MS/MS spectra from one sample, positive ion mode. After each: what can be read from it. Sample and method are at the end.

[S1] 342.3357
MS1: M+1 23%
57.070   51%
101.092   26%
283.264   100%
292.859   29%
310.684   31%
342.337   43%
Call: The ion is C21H44NO2+. RT 29.7 min. Energy setting: 53.
Structure candidates for C21H44NO2 [M]+, most likely first: hexadecanoylcholine, CCCCCCCCCCCCCCCC(=O)OCC[N+](C)(C)C, p=0.28 | something else, p=0.72

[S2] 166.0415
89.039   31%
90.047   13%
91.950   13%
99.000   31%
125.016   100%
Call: The ion is C9H9ClN+. Likely class: Benzene and substituted derivatives. RT 29.8 min. Energy setting: 53.

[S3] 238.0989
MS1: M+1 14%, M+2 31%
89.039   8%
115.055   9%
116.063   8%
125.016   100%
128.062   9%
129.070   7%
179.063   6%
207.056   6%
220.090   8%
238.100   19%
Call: Putatively Ketamine (C13H16ClNO, [M+H]+): CNC1(c2ccccc2Cl)CCCCC1=O. Class: Benzenoids > Benzene and substituted derivatives. RT 29.8 min. Energy setting: 53.

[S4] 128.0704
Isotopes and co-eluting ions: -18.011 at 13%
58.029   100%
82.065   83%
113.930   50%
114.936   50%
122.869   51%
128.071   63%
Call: The ion is C6H10NO2+. RT 29.9 min. Energy setting: 53.
Structure candidates for C6H9NO2 [M+H]+, most likely first: 2,3,4,5-tetrahydropyridine-2-carboxylic acid, O=C(O)C1CCCC=N1, p=0.07 | 4-Methylene-proline, C=C1CNC(C(=O)O)C1, p=0.03 | something else, p=0.90

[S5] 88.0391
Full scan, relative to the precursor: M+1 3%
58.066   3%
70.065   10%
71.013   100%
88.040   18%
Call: The ion is C3H6NO2+. RT 30.0 min. Energy setting: 53.

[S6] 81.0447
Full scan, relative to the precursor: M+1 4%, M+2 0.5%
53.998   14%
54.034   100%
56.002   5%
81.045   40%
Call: Ion C4H5N2+, likely [M+H]+ of C4H4N2; structure open. RT 30.0 min. Energy setting: 53.
Structure candidates for C4H4N2 [M+H]+, most likely first: Pyrimidine, c1cncnc1, p=0.37 | Pyrazine, c1cnccn1, p=0.22 | Pyridazine, c1ccnnc1, p=0.08 | something else, p=0.33

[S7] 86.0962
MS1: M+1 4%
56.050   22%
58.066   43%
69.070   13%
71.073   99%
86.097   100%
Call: The ion is C5H12N+. Likely class: Organonitrogen compounds. RT 30.0 min. Energy setting: 53.

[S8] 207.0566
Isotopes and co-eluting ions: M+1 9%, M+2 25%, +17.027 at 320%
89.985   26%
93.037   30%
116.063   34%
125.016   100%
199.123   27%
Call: The ion is C12H12ClO+. This ion alone may not settle the call. RT 30.0 min. Energy setting: 53.

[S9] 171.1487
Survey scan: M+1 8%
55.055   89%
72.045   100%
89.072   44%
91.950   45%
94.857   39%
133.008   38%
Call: Ion C9H19N2O+, likely [M+H]+ of C9H18N2O; structure open. RT 30.1 min. Energy setting: 53.
Structure candidates for C9H18N2O [M+H]+, most likely first: 3-Cyclohexyl-1,1-dimethylurea, CN(C)C(=O)NC1CCCCC1, p=0.13 | N,N,4,4,6-pentamethyl-5,6-dihydro-1,3-oxazin-2-amine, CC1CC(C)(C)N=C(N(C)C)O1, p=0.11 | something else, p=0.76

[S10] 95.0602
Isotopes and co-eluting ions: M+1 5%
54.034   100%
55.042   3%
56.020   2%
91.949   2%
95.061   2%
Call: The ion is C5H7N2+. RT 30.1 min. Energy setting: 53.

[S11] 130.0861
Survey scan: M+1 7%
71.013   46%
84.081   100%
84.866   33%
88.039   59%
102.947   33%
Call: The ion is C6H12NO2+. Likely class: Carboxylic acids and derivatives. RT 30.1 min. Energy setting: 53.

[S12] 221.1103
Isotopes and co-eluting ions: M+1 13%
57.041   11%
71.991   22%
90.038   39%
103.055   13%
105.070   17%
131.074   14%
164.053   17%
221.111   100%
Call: Xylazine, Cc1cccc(C)c1NC1=NCCCS1 or a close isomer (C12H16N2S, [M+H]+). Likely class: Benzene and substituted derivatives. RT 30.1 min. Energy setting: 53.
Structure candidates for C12H16N2S [M+H]+, most likely first: Xylazine, Cc1cccc(C)c1NC1=NCCCS1, p=0.47 | something else, p=0.53

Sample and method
Species: Rattus norvegicus
Acquired on: Thermo Q Exactive Orbitrap
Treatment: vehicle (saline)
Health: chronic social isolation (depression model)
Material: serum
Time: 3 weeks treatment
Sample: group: Chronic social isolation; chromatography: HILIC; SeQuant ZIC-HILIC (150 x 2.1mm,5um)
Title: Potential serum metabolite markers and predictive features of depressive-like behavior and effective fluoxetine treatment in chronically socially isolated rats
